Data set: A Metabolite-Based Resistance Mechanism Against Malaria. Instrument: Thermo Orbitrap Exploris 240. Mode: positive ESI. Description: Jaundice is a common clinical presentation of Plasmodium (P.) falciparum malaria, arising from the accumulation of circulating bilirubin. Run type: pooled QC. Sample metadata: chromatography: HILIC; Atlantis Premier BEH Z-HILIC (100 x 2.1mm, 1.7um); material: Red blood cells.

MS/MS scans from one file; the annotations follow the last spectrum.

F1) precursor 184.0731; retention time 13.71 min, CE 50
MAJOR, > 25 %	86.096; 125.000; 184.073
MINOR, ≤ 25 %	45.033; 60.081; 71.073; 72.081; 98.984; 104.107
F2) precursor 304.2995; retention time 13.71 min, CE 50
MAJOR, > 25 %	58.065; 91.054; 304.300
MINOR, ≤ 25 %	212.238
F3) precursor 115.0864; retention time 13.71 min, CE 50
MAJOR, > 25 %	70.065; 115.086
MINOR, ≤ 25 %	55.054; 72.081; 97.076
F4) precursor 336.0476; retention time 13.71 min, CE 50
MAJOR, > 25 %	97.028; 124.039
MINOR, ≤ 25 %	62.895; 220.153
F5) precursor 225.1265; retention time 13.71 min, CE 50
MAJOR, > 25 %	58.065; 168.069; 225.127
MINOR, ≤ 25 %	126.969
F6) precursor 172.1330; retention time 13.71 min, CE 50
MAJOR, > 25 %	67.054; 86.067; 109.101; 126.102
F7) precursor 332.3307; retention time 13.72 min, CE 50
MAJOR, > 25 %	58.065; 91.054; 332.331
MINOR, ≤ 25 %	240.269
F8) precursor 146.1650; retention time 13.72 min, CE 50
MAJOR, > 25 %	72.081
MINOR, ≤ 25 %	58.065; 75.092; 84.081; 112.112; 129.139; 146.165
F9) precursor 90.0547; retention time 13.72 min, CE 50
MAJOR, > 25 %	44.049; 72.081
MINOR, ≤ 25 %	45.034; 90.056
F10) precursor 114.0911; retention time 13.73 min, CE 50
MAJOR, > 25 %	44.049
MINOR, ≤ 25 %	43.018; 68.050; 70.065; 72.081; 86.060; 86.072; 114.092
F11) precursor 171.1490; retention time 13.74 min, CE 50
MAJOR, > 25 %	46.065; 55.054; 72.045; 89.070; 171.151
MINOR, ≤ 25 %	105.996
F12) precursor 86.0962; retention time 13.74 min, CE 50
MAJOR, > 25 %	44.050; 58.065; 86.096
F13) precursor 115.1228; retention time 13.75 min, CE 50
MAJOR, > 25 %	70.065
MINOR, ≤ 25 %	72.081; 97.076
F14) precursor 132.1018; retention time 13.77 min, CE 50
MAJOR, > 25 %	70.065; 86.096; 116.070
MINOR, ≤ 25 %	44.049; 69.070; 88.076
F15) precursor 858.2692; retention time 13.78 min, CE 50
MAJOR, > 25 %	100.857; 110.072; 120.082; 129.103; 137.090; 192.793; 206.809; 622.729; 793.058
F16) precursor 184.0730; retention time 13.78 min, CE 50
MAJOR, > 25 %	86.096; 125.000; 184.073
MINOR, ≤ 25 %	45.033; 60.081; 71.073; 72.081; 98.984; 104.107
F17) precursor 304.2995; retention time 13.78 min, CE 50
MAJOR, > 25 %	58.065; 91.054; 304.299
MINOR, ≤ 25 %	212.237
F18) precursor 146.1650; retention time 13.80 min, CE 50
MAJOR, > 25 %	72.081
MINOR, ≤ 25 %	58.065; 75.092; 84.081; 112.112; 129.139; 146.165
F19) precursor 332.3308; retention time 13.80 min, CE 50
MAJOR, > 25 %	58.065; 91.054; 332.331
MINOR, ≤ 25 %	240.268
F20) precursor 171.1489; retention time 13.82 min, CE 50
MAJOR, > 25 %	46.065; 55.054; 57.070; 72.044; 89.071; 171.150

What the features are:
F1 (184.0731): Ion formula C5H15NO4P+; adduct and structure open. May be an in-source fragment.
Annotated peaks: 184.073 = C5H15NO4P+ precursor | 125.000 = C2H6O4P+ | 98.984 = H4O4P+ | 86.096 = C5H12N+ | 72.081 = C4H10N+ | 60.081 = C3H10N+ | 45.033 = C2H5O+
F2 (304.2995): Benzododecinium, CCCCCCCCCCCC[N+](C)(C)Cc1ccccc1 or a close isomer (C21H38N, [M]+). (p = 0.97).
Chance of each structure for C21H38N [M]+: Benzododecinium, CCCCCCCCCCCC[N+](C)(C)Cc1ccccc1 (0.97) | something else (0.03)
Annotated peaks: 304.300 = C21H38N+ precursor | 212.238 = C14H30N+ | 91.054 = C7H7+ | 58.065 = C3H8N+
F3 (115.0864): Ion formula C5H11N2O+; adduct and structure open. Class: Carboxylic acids and derivatives.
Chance of each structure: 3-aminopiperidin-2-one, NC1CCCNC1=O as [M+H]+ (0.34) | Ornithine, NCCCC(N)C(=O)O as [M+H-H2O]+ (0.28) | prolinamide, NC(=O)C1CCCN1 as [M+H]+ (0.07) | something else (0.31)
Annotated peaks: 115.086 = C5H11N2O+ precursor | 97.076 = C5H9N2+ | 72.081 = C4H10N+ | 70.065 = C4H8N+ | 55.054 = C4H7+
F4 (336.0476): [M+H]+ of C11H14NO9P: nicotinate mononucleotide, O=C([O-])c1ccc[n+](C2OC(COP(=O)(O)O)C(O)C2O)c1. (p = 0.95).
Chance of each structure for C11H14NO9P [M+H]+: nicotinate mononucleotide, O=C([O-])c1ccc[n+](C2OC(COP(=O)(O)O)C(O)C2O)c1 (0.95) | something else (0.05)
Annotated peaks: 124.039 = C6H6NO2+ from *[n+]1cccc(C(=O)[O-])c1 | 97.028 = C5H5O2+
F5 (225.1265): Ion formula C8H21N2O3S+; adduct and structure open.
Annotated peaks: 225.127 = C8H21N2O3S+ precursor | 168.069 = C5H14NO3S+ | 58.065 = C3H8N+
F6 (172.1330): Ion formula C9H18NO2+; adduct and structure open.
Annotated peaks: 109.101 = C8H13+ | 67.054 = C5H7+
F7 (332.3307): Benzyl-dimethyl-tetradecylammonium, CCCCCCCCCCCCCC[N+](C)(C)Cc1ccccc1 or a close isomer (C23H42N, [M]+).
Chance of each structure for C23H42N [M]+: Benzyl-dimethyl-tetradecylammonium, CCCCCCCCCCCCCC[N+](C)(C)Cc1ccccc1 (0.96) | something else (0.04)
Annotated peaks: 332.331 = C23H42N+ precursor | 240.269 = C16H34N+ | 91.054 = C7H7+ | 58.065 = C3H8N+
F8 (146.1650): Level 2: spermidine | C7H19N3 | [M+H]+ | NCCCCNCCCN.
Annotated peaks: 146.165 = C7H20N3+ precursor | 129.139 = C7H17N2+ | 75.092 = C3H11N2+ | 72.081 = C4H10N+ from *CCCCN | 58.065 = C3H8N+
F9 (90.0547): C3H8NO2+; most likely C3H7NO2 as [M+H]+. No structure assigned. (p = 0.96).
Chance of each structure for C3H7NO2 [M+H]+: Alanine, CC(N)C(=O)O (0.25) | Sarcosine, CNCC(=O)O (0.13) | something else (0.62)
Annotated peaks: 90.056 = C3H8NO2+ precursor | 45.034 = C2H5O+ | 44.049 = C2H6N+
F10 (114.0911): Ion formula C6H12NO+; adduct and structure open.
Annotated peaks: 114.092 = C6H12NO+ precursor | 86.060 = C4H8NO+ | 72.081 = C4H10N+ | 70.065 = C4H8N+ | 68.050 = C4H6N+ | 44.049 = C2H6N+ | 43.018 = C2H3O+
F11 (171.1490): [M+H]+ of C9H18N2O: 3-Cyclohexyl-1,1-dimethylurea, CN(C)C(=O)NC1CCCCC1. Class: Organic carbonic acids and derivatives. (p = 0.91).
Chance of each structure for C9H18N2O [M+H]+: 3-Cyclohexyl-1,1-dimethylurea, CN(C)C(=O)NC1CCCCC1 (0.91) | something else (0.09)
Annotated peaks: 171.151 = C9H19N2O+ precursor | 89.070 = C3H9N2O+ | 72.045 = C3H6NO+ | 55.054 = C4H7+ | 46.065 = C2H8N+
F12 (86.0962): Ion formula C5H12N+; adduct and structure open. May be an in-source fragment.
Annotated peaks: 86.096 = C5H12N+ precursor | 58.065 = C3H8N+ | 44.050 = C2H6N+
F13 (115.1228): C6H15N2+; most likely C6H14N2 as [M+H]+. No structure assigned. (p = 0.96).
Annotated peaks: 72.081 = C4H10N+ | 70.065 = C4H8N+
F14 (132.1018): C6H14NO2+; most likely C6H13NO2 as [M+H]+. No structure assigned.
Chance of each structure for C6H13NO2 [M+H]+: Leucine, CC(C)CC(N)C(=O)O (0.18) | something else (0.82)
Annotated peaks: 116.070 = C5H10NO2+ | 86.096 = C5H12N+ | 70.065 = C4H8N+ | 44.049 = C2H6N+
F15 (858.2692): Unassigned.
F16 (184.0730): Ion formula C5H15NO4P+; adduct and structure open. (p = 1.00).
Annotated peaks: 184.073 = C5H15NO4P+ precursor | 125.000 = C2H6O4P+ | 104.107 = C5H14NO+ | 98.984 = H4O4P+ | 86.096 = C5H12N+ | 60.081 = C3H10N+ | 45.033 = C2H5O+
F17 (304.2995): Ion formula C21H38N+; adduct and structure open. (p = 1.00).
Annotated peaks: 304.299 = C21H38N+ precursor | 212.237 = C14H30N+ | 91.054 = C7H7+ | 58.065 = C3H8N+
F18 (146.1650): spermidine, C7H19N3, [M+H]+, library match (level 2). SMILES N(CCCN)CCCCN.
Annotated peaks: 146.165 = C7H20N3+ precursor | 129.139 = C7H17N2+ | 75.092 = C3H11N2+ | 72.081 = C4H10N+ from *CCCCN | 58.065 = C3H8N+
F19 (332.3308): Benzyl-dimethyl-tetradecylammonium, CCCCCCCCCCCCCC[N+](C)(C)Cc1ccccc1 or a close isomer (C23H42N, [M]+). (p = 0.96).
Chance of each structure for C23H42N [M]+: Benzyl-dimethyl-tetradecylammonium, CCCCCCCCCCCCCC[N+](C)(C)Cc1ccccc1 (0.96) | something else (0.04)
Annotated peaks: 332.331 = C23H42N+ precursor | 240.268 = C16H34N+ | 91.054 = C7H7+ | 58.065 = C3H8N+
F20 (171.1489): C9H19N2O+; most likely C9H18N2O as [M+H]+. No structure assigned. (p = 0.91).
Chance of each structure for C9H18N2O [M+H]+: 3-Cyclohexyl-1,1-dimethylurea, CN(C)C(=O)NC1CCCCC1 (0.15) | something else (0.85)
Annotated peaks: 171.150 = C9H19N2O+ precursor | 89.071 = C3H9N2O+ | 72.044 = C3H6NO+ | 57.070 = C4H9+ | 55.054 = C4H7+ | 46.065 = C2H8N+
